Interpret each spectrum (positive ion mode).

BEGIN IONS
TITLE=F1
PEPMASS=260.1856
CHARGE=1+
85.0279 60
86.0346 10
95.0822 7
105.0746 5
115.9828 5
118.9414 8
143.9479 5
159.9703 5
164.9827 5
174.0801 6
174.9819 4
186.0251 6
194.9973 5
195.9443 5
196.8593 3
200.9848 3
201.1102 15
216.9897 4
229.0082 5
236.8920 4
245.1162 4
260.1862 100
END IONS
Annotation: Ion formula C13H26NO4+; adduct and structure open. Retention 2.2 min.
Fragment ions: 85.0279 C4H5O2+ (loss of C9H21NO2); 260.1862 C13H26NO4+ (precursor)

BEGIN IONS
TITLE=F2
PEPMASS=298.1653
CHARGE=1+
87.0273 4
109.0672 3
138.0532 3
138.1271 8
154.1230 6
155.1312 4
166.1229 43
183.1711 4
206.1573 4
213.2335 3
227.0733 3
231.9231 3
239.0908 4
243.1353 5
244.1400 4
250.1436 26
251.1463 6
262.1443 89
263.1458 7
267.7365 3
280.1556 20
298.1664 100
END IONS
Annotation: Ion formula C15H24NO5+; adduct and structure open. Retention 2.5 min.
Fragment ions: 138.1271 C9H16N+ (loss of C6H8O5); 154.1230 C9H16NO+ (loss of C6H8O4); 166.1229 C10H16NO+ (loss of C5H8O4); 239.0908 C12H15O5+ (loss of C3H9N); 250.1436 C14H20NO3+ (loss of CH4O2); 262.1443 C15H20NO3+ (loss of 2 H2O); 298.1664 C15H24NO5+ (precursor)

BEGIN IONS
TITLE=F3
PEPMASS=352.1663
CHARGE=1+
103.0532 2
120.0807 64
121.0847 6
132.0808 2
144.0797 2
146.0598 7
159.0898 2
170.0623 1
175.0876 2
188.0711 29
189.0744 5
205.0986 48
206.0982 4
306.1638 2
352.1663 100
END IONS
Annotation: Level 2: H-phe-trp-oh | C20H21N3O3 | [M+H]+ | NC(Cc1ccccc1)C(=O)NC(Cc1c[nH]c2ccccc12)C(=O)O A positional isomer or stereoisomer could give the same spectrum. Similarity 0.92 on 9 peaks. Retention 2.6 min.
Fragment ions: 103.0532 C8H7+; 120.0807 C8H10N+ phenylalanine immonium; 146.0598 C9H8NO+; 188.0711 C11H10NO2+ (piece *C(Cc1c[nH]c2ccccc12)C(=O)O); 352.1663 C20H22N3O3+ (precursor)

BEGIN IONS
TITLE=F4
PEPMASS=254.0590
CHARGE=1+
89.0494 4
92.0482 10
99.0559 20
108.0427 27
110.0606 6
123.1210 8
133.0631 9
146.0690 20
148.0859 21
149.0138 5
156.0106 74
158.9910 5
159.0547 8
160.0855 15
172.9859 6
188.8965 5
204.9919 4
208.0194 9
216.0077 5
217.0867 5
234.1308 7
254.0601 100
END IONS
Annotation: Likely formula C10H11N3O3S ([M+H]+, ion C10H12N3O3S+). Class: Benzene and substituted derivatives. Retention 2.7 min.
Fragment ions: 99.0559 C4H7N2O+ (loss of C6H5NO2S); 110.0606 C6H8NO+ (loss of C4H4N2O2S); 133.0631 C7H7N3+•; 148.0859 C8H10N3+ (loss of C2H2O3S); 156.0106 C6H6NO2S+ (loss of C4H6N2O); 159.0547 C9H7N2O+ (loss of CH5NO2S); 254.0601 C10H12N3O3S+ (precursor)

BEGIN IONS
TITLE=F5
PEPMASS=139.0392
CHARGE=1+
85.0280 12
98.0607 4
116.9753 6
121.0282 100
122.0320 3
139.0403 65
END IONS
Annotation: Likely formula C7H6O3 ([M+H]+, ion C7H7O3+). Retention 2.7 min.
Fragment ions: 85.0280 C4H5O2+ (loss of C3H2O); 121.0282 C7H5O2+ (loss of H2O); 139.0403 C7H7O3+ (precursor)
Possible structures for C7H6O3 [M+H]+ (probability): Salicylic acid, O=C(O)c1ccccc1O: 34%; 3-(furan-2-yl)prop-2-enoic acid, O=C(O)C=Cc1ccco1: 4%; not listed: 62%

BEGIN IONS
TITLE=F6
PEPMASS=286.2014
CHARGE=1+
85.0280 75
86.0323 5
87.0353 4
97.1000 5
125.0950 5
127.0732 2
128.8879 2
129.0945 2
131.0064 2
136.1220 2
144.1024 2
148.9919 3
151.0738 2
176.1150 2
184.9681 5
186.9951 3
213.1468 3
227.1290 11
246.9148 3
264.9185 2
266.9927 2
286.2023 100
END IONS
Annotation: Fragments are those of a acylcarnitine. Mass fits CAR 8:1, C15H27NO4, as [M+H]+. Retention 3.1 min.
Fragment ions: 85.0280 C4H5O2+; 286.2023 C15H28NO4+ (precursor)

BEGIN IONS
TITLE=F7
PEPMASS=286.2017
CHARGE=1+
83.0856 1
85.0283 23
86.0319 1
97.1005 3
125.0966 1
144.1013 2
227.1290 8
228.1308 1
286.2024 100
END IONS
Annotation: Ion formula C15H28NO4+; adduct and structure open. Class: Fatty Acyls. Retention 3.1 min.
Fragment ions: 85.0283 C4H5O2+; 97.1005 C7H13+ (loss of C8H15NO4); 125.0966 C8H13O+ (loss of C7H15NO3); 144.1013 C7H14NO2+ (loss of C8H14O2); 286.2024 C15H28NO4+ (precursor)

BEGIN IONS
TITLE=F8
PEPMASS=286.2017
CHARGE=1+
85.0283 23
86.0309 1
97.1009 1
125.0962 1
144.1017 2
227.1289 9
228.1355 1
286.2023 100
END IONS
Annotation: Ion formula C15H28NO4+; adduct and structure open. Class: Fatty Acyls. Retention 3.1 min.
Fragment ions: 85.0283 C4H5O2+; 97.1009 C7H13+ (loss of C8H15NO4); 144.1017 C7H14NO2+ (loss of C8H14O2); 286.2023 C15H28NO4+ (precursor)

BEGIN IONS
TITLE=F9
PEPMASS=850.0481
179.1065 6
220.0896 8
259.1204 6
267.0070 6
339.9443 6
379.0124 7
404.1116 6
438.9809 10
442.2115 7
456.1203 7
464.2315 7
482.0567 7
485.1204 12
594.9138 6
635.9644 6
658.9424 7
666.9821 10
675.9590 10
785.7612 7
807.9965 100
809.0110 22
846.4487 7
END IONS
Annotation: Not annotated. Retention 3.2 min.

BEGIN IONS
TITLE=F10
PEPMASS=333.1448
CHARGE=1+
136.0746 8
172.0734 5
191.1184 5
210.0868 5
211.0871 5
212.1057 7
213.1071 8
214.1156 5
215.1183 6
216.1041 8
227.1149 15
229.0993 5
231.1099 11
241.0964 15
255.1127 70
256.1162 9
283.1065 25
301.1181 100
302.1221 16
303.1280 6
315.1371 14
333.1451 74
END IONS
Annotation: Likely formula C17H20N2O5 ([M+H]+, ion C17H21N2O5+). Retention 3.4 min.
Fragment ions: 191.1184 C11H15N2O+ (loss of C6H6O4); 211.0871 C13H11N2O+ (loss of C4H10O4); 215.1183 C13H15N2O+ (loss of C4H6O4); 227.1149 C11H17NO4+•; 241.0964 C14H13N2O2+ (loss of C3H8O3); 255.1127 C15H15N2O2+ (loss of C2H6O3); 283.1065 C16H15N2O3+ (loss of CH6O2); 301.1181 C16H17N2O4+ (loss of CH4O); 333.1451 C17H21N2O5+ (precursor)

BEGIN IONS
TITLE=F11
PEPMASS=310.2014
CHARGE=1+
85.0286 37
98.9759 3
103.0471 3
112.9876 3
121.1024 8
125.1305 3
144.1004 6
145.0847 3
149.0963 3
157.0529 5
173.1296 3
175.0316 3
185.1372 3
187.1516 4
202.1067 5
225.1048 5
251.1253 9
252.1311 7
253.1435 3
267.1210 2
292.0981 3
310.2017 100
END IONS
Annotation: Ion formula C17H28NO4+; adduct and structure open. Class: Fatty Acyls. Retention 3.5 min.
Fragment ions: 85.0286 C4H5O2+; 112.9876 C4HO4+ (loss of C13H27N); 149.0963 C10H13O+ (loss of C7H15NO3); 157.0529 C10H7NO+•; 202.1067 C9H16NO4+ (loss of C8H12); 253.1435 C14H21O4+ (loss of C3H7N); 310.2017 C17H28NO4+ (precursor)

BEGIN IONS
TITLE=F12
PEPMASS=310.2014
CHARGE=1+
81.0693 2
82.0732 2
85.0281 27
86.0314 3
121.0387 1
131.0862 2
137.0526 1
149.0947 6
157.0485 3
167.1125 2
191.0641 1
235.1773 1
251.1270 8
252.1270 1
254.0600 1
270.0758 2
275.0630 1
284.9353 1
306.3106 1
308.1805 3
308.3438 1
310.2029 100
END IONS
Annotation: Ion formula C17H28NO4+; adduct and structure open. Class: Fatty Acyls. Retention 3.5 min.
Fragment ions: 81.0693 C6H9+; 85.0281 C4H5O2+; 131.0862 C10H11+ (loss of C7H17NO4); 157.0485 C7H9O4+ (loss of C10H19N); 251.1270 C14H19O4+ (loss of C3H9N); 310.2029 C17H28NO4+ (precursor)

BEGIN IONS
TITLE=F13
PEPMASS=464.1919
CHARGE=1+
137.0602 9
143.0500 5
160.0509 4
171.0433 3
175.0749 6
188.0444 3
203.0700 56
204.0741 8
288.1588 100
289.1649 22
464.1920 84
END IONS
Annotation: Likely formula C23H29NO9 ([M+H]+, ion C23H30NO9+). Class: Organooxygen compounds. Retention 3.6 min.
Fragment ions: 137.0602 C8H9O2+; 143.0500 C10H7O+; 175.0749 C11H11O2+; 203.0700 C12H11O3+; 288.1588 C17H22NO3+ (loss of C6H8O6); 464.1920 C23H30NO9+ (precursor)
Possible structures for C23H29NO9 [M+H]+ (probability): COc1cc(C=CC=CC(=O)N2CCCCC2)ccc1OC1OC(C(=O)O)C(O)C(O)C1O (in silico): 21%; COc1ccc(C=CC=CC(=O)N2CCCCC2)cc1OC1OC(C(=O)O)C(O)C(O)C1O (in silico): 3%; not listed: 76%

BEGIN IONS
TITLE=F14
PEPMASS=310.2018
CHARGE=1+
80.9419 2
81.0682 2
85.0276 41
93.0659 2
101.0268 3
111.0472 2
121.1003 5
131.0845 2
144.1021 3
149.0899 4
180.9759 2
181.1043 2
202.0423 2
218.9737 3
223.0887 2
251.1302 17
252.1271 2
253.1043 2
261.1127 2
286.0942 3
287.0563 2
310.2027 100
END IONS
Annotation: Ion formula C17H28NO4+; adduct and structure open. Class: Fatty Acyls. Retention 3.7 min.
Fragment ions: 85.0276 C4H5O2+; 121.1003 C9H13+ (loss of C8H15NO4); 144.1021 C7H14NO2+ (loss of C10H14O2); 310.2027 C17H28NO4+ (precursor)

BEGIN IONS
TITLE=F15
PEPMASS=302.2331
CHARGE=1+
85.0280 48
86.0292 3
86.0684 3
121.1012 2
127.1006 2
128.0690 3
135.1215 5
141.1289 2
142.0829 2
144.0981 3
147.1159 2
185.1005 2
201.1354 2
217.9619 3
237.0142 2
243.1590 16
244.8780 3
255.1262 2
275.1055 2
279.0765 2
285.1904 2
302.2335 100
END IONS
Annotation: Ion formula C16H32NO4+; adduct and structure open. Class: Fatty Acyls. Retention 4.4 min.
Fragment ions: 85.0280 C4H5O2+; 121.1012 C9H13+ (loss of C7H19NO4); 147.1159 C11H15+ (loss of C5H17NO4); 243.1590 C13H23O4+ (loss of C3H9N); 302.2335 C16H32NO4+ (precursor)

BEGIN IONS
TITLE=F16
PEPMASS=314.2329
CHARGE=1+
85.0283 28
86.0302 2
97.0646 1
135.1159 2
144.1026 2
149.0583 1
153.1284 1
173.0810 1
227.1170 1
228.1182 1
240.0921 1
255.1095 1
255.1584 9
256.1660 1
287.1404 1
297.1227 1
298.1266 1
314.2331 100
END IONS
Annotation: CAR 10:1, C17H31NO4, [M+H]+; acylcarnitine by its class-specific fragments. The chain is known only by its carbons and double bonds. Retention 4.4 min.
Fragment ions: 85.0283 C4H5O2+; 135.1159 C10H15+ (loss of C7H17NO4); 144.1026 C7H14NO2+ (loss of C10H18O2); 255.1584 C14H23O4+ (loss of C3H9N); 314.2331 C17H32NO4+ (precursor)

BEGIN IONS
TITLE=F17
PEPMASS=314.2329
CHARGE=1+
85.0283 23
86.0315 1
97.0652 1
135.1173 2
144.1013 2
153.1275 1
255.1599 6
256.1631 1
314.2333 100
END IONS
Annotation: [M+H]+ of CAR 10:1, C17H31NO4 (rule-based lipid annotation). The chain is known only by its carbons and double bonds. Retention 4.4 min.
Fragment ions: 85.0283 C4H5O2+; 135.1173 C10H15+ (loss of C7H17NO4); 144.1013 C7H14NO2+ (loss of C10H18O2); 153.1275 C10H17O+ (loss of C7H15NO3); 255.1599 C14H23O4+ (loss of C3H9N); 314.2333 C17H32NO4+ (precursor)

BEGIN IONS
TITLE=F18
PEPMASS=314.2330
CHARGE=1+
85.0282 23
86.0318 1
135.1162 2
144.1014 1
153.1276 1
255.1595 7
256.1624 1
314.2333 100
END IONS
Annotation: acylcarnitine; CAR 10:1; C17H31NO4; [M+H]+. Double-bond position and branching are not determined. Retention 4.4 min.
Fragment ions: 85.0282 C4H5O2+; 135.1162 C10H15+ (loss of C7H17NO4); 144.1014 C7H14NO2+ (loss of C10H18O2); 153.1276 C10H17O+ (loss of C7H15NO3); 255.1595 C14H23O4+ (loss of C3H9N); 314.2333 C17H32NO4+ (precursor)

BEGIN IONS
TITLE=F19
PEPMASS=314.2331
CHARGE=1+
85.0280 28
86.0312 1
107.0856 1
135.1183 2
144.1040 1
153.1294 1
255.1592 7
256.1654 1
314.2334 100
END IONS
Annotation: Ion formula C17H32NO4+; adduct and structure open. Class: Fatty Acyls. Retention 4.5 min.
Fragment ions: 85.0280 C4H5O2+; 255.1592 C14H23O4+ (loss of C3H9N); 314.2334 C17H32NO4+ (precursor)

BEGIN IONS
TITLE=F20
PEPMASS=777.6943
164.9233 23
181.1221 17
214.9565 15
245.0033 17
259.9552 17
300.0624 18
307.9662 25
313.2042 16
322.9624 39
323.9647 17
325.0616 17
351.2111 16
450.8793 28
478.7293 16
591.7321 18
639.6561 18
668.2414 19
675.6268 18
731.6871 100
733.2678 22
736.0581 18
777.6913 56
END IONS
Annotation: No annotation. Retention 4.7 min.

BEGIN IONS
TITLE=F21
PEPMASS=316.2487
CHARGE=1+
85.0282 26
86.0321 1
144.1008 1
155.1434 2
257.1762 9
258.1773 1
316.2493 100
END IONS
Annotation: CAR 10:0, C17H33NO4, [M+H]+; acylcarnitine by its class-specific fragments. Retention 4.9 min.
Fragment ions: 85.0282 C4H5O2+; 155.1434 C10H19O+ (loss of C7H15NO3); 316.2493 C17H34NO4+ (precursor)

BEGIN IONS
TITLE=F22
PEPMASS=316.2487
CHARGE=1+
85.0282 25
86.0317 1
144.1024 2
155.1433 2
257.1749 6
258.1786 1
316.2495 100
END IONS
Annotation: acylcarnitine; CAR 10:0; C17H33NO4; [M+H]+. Retention 4.9 min.
Fragment ions: 85.0282 C4H5O2+; 144.1024 C7H14NO2+ (loss of C10H20O2); 155.1433 C10H19O+ (loss of C7H15NO3); 257.1749 C14H25O4+ (loss of C3H9N); 316.2495 C17H34NO4+ (precursor)

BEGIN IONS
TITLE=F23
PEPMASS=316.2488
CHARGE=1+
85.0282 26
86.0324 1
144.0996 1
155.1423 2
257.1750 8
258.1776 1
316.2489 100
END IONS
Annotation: Ion formula C17H34NO4+; adduct and structure open. Class: Fatty Acyls. Retention 4.9 min.
Fragment ions: 85.0282 C4H5O2+; 155.1423 C10H19O+ (loss of C7H15NO3); 257.1750 C14H25O4+ (loss of C3H9N); 316.2489 C17H34NO4+ (precursor)

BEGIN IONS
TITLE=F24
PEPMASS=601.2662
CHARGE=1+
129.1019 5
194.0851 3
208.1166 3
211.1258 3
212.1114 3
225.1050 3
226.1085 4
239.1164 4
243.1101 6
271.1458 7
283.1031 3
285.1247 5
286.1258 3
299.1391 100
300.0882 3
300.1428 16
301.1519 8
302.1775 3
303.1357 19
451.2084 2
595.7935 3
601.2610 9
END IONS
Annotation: Ion formula C33H37N4O7+; adduct and structure open. Retention 5.3 min.
Fragment ions: 129.1019 C6H13N2O+; 299.1391 C17H19N2O3+; 303.1357 C19H17N3O+•; 601.2610 C33H37N4O7+ (precursor)

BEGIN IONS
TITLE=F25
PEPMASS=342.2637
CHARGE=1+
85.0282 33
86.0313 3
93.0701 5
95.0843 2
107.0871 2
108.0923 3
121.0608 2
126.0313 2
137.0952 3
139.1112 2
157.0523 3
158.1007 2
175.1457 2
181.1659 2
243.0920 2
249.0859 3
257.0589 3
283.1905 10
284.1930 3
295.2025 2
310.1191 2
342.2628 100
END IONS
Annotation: Ion formula C19H36NO4+; adduct and structure open. Retention 5.3 min.
Fragment ions: 85.0282 C4H5O2+; 93.0701 C7H9+; 137.0952 C9H13O+; 139.1112 C9H15O+; 283.1905 C16H27O4+ (loss of C3H9N); 342.2628 C19H36NO4+ (precursor)

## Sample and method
Sample origin: Homo sapiens
Instrument: maXis 4G
Preparation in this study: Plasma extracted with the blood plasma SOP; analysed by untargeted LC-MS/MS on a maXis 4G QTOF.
Clinical group: healthy
Material: blood plasma
Project: Nobel twin study blood plasma
MassIVE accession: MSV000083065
